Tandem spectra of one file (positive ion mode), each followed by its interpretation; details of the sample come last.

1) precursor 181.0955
181.0951=0.74 C9H13N2O2+ precursor|163.0851=0.19 C9H11N2O+ (loss of H2O)|153.1009=1.00 C8H13N2O+ (loss of CO)|136.0745=0.09 C8H10NO+ (loss of CH3NO)|127.0853=0.08 C6H11N2O+ (loss of C3H2O)|125.1061=0.08 C7H13N2+ (loss of C2O2)|112.0383=0.39 C5H6NO2+ (loss of C4H7N)|110.0591=0.08 C6H8NO+ (loss of C3H5NO)|84.0437=0.47 C4H6NO+ (loss of C5H7NO)|82.0645=0.17 C5H8N+ (loss of C4H5NO2)
Annotation?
Composition C9H13N2O2+; not identified further. Observed at 58 s.

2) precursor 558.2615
558.2618=1.00 C26H36N7O7+ precursor|395.2003=0.16 C17H27N6O5+ (loss of C9H9NO2)|345.1411=0.08 C18H21N2O5+|232.1383=0.14 C8H18N5O3+|214.1278=0.17 C8H16N5O2+|197.1014=0.44 C8H13N4O2+|155.0800=0.09 C7H11N2O2+|140.0803=0.10 C6H10N3O+|136.0744=0.55 C8H10NO+|115.0855=0.08 C5H11N2O+
Which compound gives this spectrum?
Ion C26H36N7O7+, likely [M+H]+ of C26H35N7O7; structure open. Likely class: Polypeptides. Observed at 59 s.
Structure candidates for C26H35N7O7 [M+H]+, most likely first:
- N=C(N)NCCCC(NC(=O)CN)C(=O)NC(Cc1ccc(O)cc1)C(=O)NC(Cc1ccc(O)cc1)C(=O)O (in silico): 13%
- none of these: 87%

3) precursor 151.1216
151.1216=1.00 C9H15N2+ precursor|134.0951=0.83 C9H12N+ (loss of NH3)|134.0592=0.04|123.0905=0.14 C7H11N2+ (loss of C2H4)|117.0687=0.06|109.0751=0.03|108.0798=0.14 C7H10N+ (loss of C2H5N)|106.0642=0.04 C7H8N+ (loss of C2H7N)|93.0691=0.03|89.0589=0.06
What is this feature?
Composition C9H15N2+; not identified further. Observed at 49 s.

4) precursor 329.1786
312.1520=0.15 C14H22N3O5+ (loss of NH3)|311.1681=0.11 C14H23N4O4+ (loss of H2O)|225.1214=0.15 C11H17N2O3+ (loss of C3H8N2O2)|197.1266=0.49 C10H17N2O2+ (loss of C4H8N2O3)|141.0645=0.06 C6H9N2O2+ (loss of C8H16N2O3)|129.0646=0.06 C5H9N2O2+|105.0649=1.00 C3H9N2O2+|87.0546=0.09 C3H7N2O+|86.0957=0.46 C5H12N+|84.0437=0.14 C4H6NO+
Which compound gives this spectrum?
Ion C14H25N4O5+, likely [M+H]+ of C14H24N4O5; structure open. Observed at 65 s.
Structure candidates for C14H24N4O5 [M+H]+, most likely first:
- CC(C)CC(NC(=O)C1CCC(=O)N1)C(=O)NC(CO)C(N)=O (in silico): 19%
- none of these: 81%

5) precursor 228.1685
228.1684=0.13 C11H22N3O2+ precursor|211.1424=0.06 C11H19N2O2+ (loss of NH3)|183.1475=0.13 C10H19N2O+ (loss of CH3NO)|171.1476=0.11 C9H19N2O+ (loss of C2H3NO)|155.0803=0.08 C7H11N2O2+ (loss of C4H11N)|129.1010=0.05 C6H13N2O+ (loss of C5H9NO)|127.0855=0.17 C6H11N2O+ (loss of C5H11NO)|115.0856=1.00 C5H11N2O+ (loss of C6H11NO)|105.0326=0.06 C7H5O+ (loss of C4H17N3O)|86.0958=0.36 C5H12N+ (loss of C6H10N2O2)
Annotation?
Ion C11H22N3O2+, likely [M+H]+ of C11H21N3O2; structure open. Observed at 65 s.

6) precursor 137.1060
137.1059=1.00 C8H13N2+ precursor|122.0827=0.02|110.0590=0.04|109.0750=0.34 C6H9N2+ (loss of C2H4)|108.0434=0.02|96.0434=0.02|95.0595=0.12 C5H7N2+ (loss of C3H6)|94.0643=0.07 C6H8N+ (loss of C2H5N)|82.0645=0.04 C5H8N+ (loss of C3H5N)|80.0489=0.02 C5H6N+ (loss of C3H7N)
Best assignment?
Composition C8H13N2+; not identified further. Observed at 50 s.

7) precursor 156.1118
156.1117=0.68 C7H14N3O+ precursor|138.0901=0.07|128.1170=0.22 C6H14N3+ (loss of CO)|114.0903=0.04 C6H12NO+ (loss of CH2N2)|98.0592=0.10 C5H8NO+ (loss of C2H6N2)|86.0957=1.00 C5H12N+ (loss of C2H2N2O)
Which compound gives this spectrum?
Ion C7H14N3O+, likely [M+H]+ of C7H13N3O; structure open. Observed at 54 s.
Structure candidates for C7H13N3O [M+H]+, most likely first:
- 2-amino-4-(2-methylpropyl)-1,4-dihydroimidazol-5-one, CC(C)CC1N=C(N)NC1=O: 23%
- 2-amino-4-butyl-1,4-dihydroimidazol-5-one, CCCCC1N=C(N)NC1=O: 8%
- 4-imino-5-(2-methylpropyl)imidazolidin-2-one, CC(C)CC1NC(=O)NC1=N: 4%
- none of these: 65%

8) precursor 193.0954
193.0953=1.00 C10H13N2O2+ precursor|176.1050=0.02|165.1008=0.73 C9H13N2O+ (loss of CO)|137.1060=0.19 C8H13N2+ (loss of C2O2)|124.0381=0.03 C6H6NO2+ (loss of C4H7N)|114.0539=0.10 C5H8NO2+ (loss of C5H5N)|96.0435=0.04 C5H6NO+ (loss of C5H7NO)
Annotation?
Composition C10H13N2O2+; not identified further. Observed at 59 s.

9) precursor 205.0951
205.0939=0.15 C11H13N2O2+ precursor|188.0688=1.00 C11H10NO2+ (loss of NH3)|170.0585=0.05 C11H8NO+ (loss of H2O + NH3)|159.0902=0.09 C10H11N2+ (loss of CH2O2)|146.0587=0.83 C9H8NO+ (loss of C2H5NO)|144.0795=0.13 C10H10N+ (loss of CH3NO2)|136.0381=0.03|132.0796=0.05 C9H10N+ (loss of C2H3NO2)|120.0797=0.03|118.0640=0.10 C8H8N+ (loss of C3H5NO2)
Identity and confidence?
Level 2: Tryptophan | C11H12N2O2 | [M+H]+ | C(N)(Cc1c[nH]c2ccccc12)C(=O)O Alternative with the same formula: O=C(O)CNCc1c[nH]c2ccccc12. Belongs to Indoles and derivatives. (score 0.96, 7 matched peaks). Observed at 59 s.

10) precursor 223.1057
223.1051=0.04 C11H15N2O3+ precursor|186.0882=0.05|177.1006=0.20 C10H13N2O+ (loss of CH2O2)|166.0848=0.55 C9H12NO2+ from *NC(Cc1ccccc1)C(=O)O|120.0797=1.00 C8H10N+ phenylalanine immonium
Best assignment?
Putatively Glycyl-L-phenylalanine (C11H14N2O3, [M+H]+): c1(CC(NC(=O)CN)C(=O)O)ccccc1. Belongs to Organic acids and derivatives / Carboxylic acids and derivatives. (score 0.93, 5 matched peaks). Observed at 50 s.

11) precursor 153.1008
153.1008=1.00 C8H13N2O+ precursor|136.0745=0.06 C8H10NO+ (loss of NH3)|125.1062=0.04 C7H13N2+ (loss of CO)|111.0907=0.05 C6H11N2+ (loss of C2H2O)|111.0545=0.04 C5H7N2O+ (loss of C3H6)|110.0955=0.16 C7H12N+ (loss of HNCO)|108.0798=0.04 C7H10N+ (loss of CH3NO)|94.0279=0.05 C5H4NO+ (loss of C3H9N)|85.0754=0.07 C4H9N2+ (loss of C4H4O)|80.0490=0.04 C5H6N+ (loss of C3H7NO)
Annotation?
Composition C8H13N2O+; not identified further. Observed at 66 s.

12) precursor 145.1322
145.1322=0.25 C7H17N2O+ precursor|127.0853=0.04|121.9650=0.05|88.1113=1.00 C5H14N+ (loss of C2H3NO)
What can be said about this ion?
Ion C7H17N2O+, likely [M+H]+ of C7H16N2O; structure open. Likely class: Carboxylic acids and derivatives. Observed at 53 s.
Structure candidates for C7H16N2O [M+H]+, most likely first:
- 2-amino-N-(3-methylbutyl)acetamide, CC(C)CCNC(=O)CN (in silico): 4%
- 2-amino-N-(2-methylbutyl)acetamide, CCC(C)CNC(=O)CN (in silico): 4%
- 2-amino-N-pentylacetamide, CCCCCNC(=O)CN (in silico): 3%
- none of these: 89%

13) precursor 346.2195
346.2194=0.53 C17H32NO6+ precursor|145.0482=0.05 C6H9O4+|128.1057=0.04 C7H14NO+|123.1156=0.19 C9H15+|102.0904=1.00 C5H12NO+|84.0801=0.04 C5H10N+|81.0693=0.06 C6H9+
Identity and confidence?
Ion C17H32NO6+, likely [M+H]+ of C17H31NO6; structure open. Observed at 62 s.
Structure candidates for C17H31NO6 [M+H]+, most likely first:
- CC1(C)CC(OC(=O)CCC(=O)OCCO)CC(C)(C)N1CCO (in silico): 16%
- CC1(C)CC(OCCOC(=O)CCC(=O)O)CC(C)(C)N1CCO (in silico): 5%
- none of these: 79%

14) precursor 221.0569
221.0570=1.00 C10H10ClN4+ precursor|194.1270=0.02|186.0883=0.42 C10H10N4+•|185.0805=0.15 C10H9N4+ (loss of HCl)|169.0619=0.01|108.0672=0.04 C6H8N2+•|107.0594=0.01
Best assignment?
Ion C10H10ClN4+, likely [M+H]+ of C10H9ClN4; structure open. Observed at 51 s.
Structure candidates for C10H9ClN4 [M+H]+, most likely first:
- 4-N-(6-chloropyridazin-3-yl)benzene-1,4-diamine, Nc1ccc(Nc2ccc(Cl)nn2)cc1: 15%
- 4-N-(5-chloropyrimidin-2-yl)benzene-1,4-diamine, Nc1ccc(Nc2ncc(Cl)cn2)cc1: 4%
- Nc1ccc(Nc2nccc(Cl)n2)cc1 (in silico): 3%
- none of these: 78%

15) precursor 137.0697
137.0697=1.00 C7H9N2O+ precursor|122.0827=0.02|110.0590=0.05 C6H8NO+ (loss of HCN)|109.0751=0.21 C6H9N2+ (loss of CO)|96.0435=0.03 C5H6NO+ (loss of C2H3N)|95.0595=0.11 C5H7N2+ (loss of C2H2O)|94.0643=0.05 C6H8N+ (loss of HNCO)|92.0485=0.02 C6H6N+ (loss of CH3NO)|82.0645=0.05 C5H8N+ (loss of C2HNO)|80.0489=0.02 C5H6N+ (loss of C2H3NO)
What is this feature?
Composition C7H9N2O+; not identified further. Observed at 53 s.

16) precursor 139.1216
139.1217=1.00 C8H15N2+ precursor|124.0620=0.01|122.0589=0.01|111.0907=0.03 C6H11N2+ (loss of C2H4)|110.0829=0.05|109.0749=0.02 C6H9N2+ (loss of C2H6)|96.0799=0.09 C6H10N+ (loss of C2H5N)|94.0643=0.04 C6H8N+ (loss of C2H7N)|84.0801=0.02 C5H10N+ (loss of C3H5N)|83.0598=0.12 C4H7N2+ (loss of C4H8)
Identity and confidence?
Ion C8H15N2+, likely [M+H]+ of C8H14N2; structure open. Observed at 70 s.
Structure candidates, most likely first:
- C4mim, CCCCn1cc[n+](C)c1 as [M]+: 15%
- 5-(2-methylbutyl)-1H-imidazole, CCC(C)Cc1cnc[nH]1 as [M+H]+: 4%
- none of these: 81%

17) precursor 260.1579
215.1369=0.06 C10H19N2O3+ (loss of CH3NO)|189.1217=0.88 C8H17N2O3+ (loss of C3H5NO)|171.1113=0.08 C8H15N2O2+ (loss of C3H7NO2)|143.1166=0.52 C7H15N2O+ (loss of C4H7NO3)|132.1007=0.99 C6H14NO2+ (loss of C5H8N2O2)|129.0647=0.38 C5H9N2O2+ (loss of C6H13NO2)|120.0797=0.03|101.0701=0.25 C4H9N2O+ (loss of C7H13NO3)|86.0958=1.00 C5H12N+ (loss of C6H10N2O4)
What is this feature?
Ion C11H22N3O4+, likely [M+H]+ of C11H21N3O4; structure open. Likely class: Polypeptides. Observed at 53 s.
Structure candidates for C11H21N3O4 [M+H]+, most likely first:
- Ala-Gly-Leu, CC(C)CC(NC(=O)CNC(=O)C(C)N)C(=O)O: 45%
- Ala-Gly-Ile, CCC(C)C(NC(=O)CNC(=O)C(C)N)C(=O)O: 7%
- none of these: 48%

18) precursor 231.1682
231.1685=0.76 C11H23N2O3+ precursor|185.1632=0.27 C10H21N2O+ (loss of CH2O2)|153.0429=0.04|132.1007=1.00 C6H14NO2+ (loss of C5H9NO)|126.0539=0.04 C6H8NO2+ (loss of C5H15NO)|118.0849=0.09 C5H12NO2+ (loss of C6H11NO)|114.0543=0.05 C5H8NO2+ (loss of C6H15NO)|101.0588=0.11 C5H9O2+ (loss of C6H14N2O)|86.0957=0.92 C5H12N+ (loss of C6H11NO3)|86.0594=0.04 C4H8NO+ (loss of C7H15NO2)
Best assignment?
Ion C11H23N2O3+, likely [M+H]+ of C11H22N2O3; structure open. Likely class: Carboxylic acids and derivatives. Observed at 65 s.
Structure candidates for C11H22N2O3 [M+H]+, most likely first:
- Valylleucine, CC(C)CC(NC(=O)C(N)C(C)C)C(=O)O: 6%
- ValylIsoleucine, CCC(C)C(NC(=O)C(N)C(C)C)C(=O)O: 6%
- none of these: 88%

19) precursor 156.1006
156.1007=1.00 C8H14NO2+ precursor|139.0742=0.10 C8H11O2+ (loss of NH3)|138.0900=0.20 C8H12NO+ (loss of H2O)|128.1171=0.08|114.0904=0.08 C6H12NO+ (loss of C2H2O)|111.0794=0.04 C7H11O+ (loss of CH3NO)|110.0954=0.05 C7H12N+ (loss of CH2O2)|98.0592=0.08 C5H8NO+ (loss of C3H6O)|97.0640=0.05 C6H9O+ (loss of C2H5NO)|86.0958=0.40 C5H12N+ (loss of C3H2O2)
What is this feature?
Ion C8H14NO2+, likely [M+H]+ of C8H13NO2; structure open. Observed at 60 s.

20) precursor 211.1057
211.1059=1.00 C10H15N2O3+ precursor|193.1318=0.02|193.0952=0.02 C10H13N2O2+ (loss of H2O)|183.1109=0.02 C9H15N2O2+ (loss of CO)|181.1318=0.02|165.1007=0.13 C9H13N2O+ (loss of CH2O2)|139.0852=0.20 C7H11N2O+ (loss of C3H4O2)|114.0539=0.02 C5H8NO2+ (loss of C5H7NO)|110.0954=0.02 C7H12N+ (loss of C3H3NO3)|96.0798=0.02 C6H10N+ (loss of C4H5NO3)
Which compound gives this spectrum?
Composition C10H15N2O3+; not identified further. Observed at 72 s.
Structure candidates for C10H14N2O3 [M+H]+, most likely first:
- Cyclic-Pro-hyp, O=C1C2CC(O)CN2C(=O)C2CCCN12: 11%
- none of these: 89%

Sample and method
Sample origin: Homo sapiens
MS platform: Q Exactive
Study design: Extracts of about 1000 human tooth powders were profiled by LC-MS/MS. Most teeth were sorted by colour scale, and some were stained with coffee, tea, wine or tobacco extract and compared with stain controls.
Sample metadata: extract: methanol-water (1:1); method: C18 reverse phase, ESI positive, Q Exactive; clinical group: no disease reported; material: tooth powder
Data set: phase2 1000 teeth
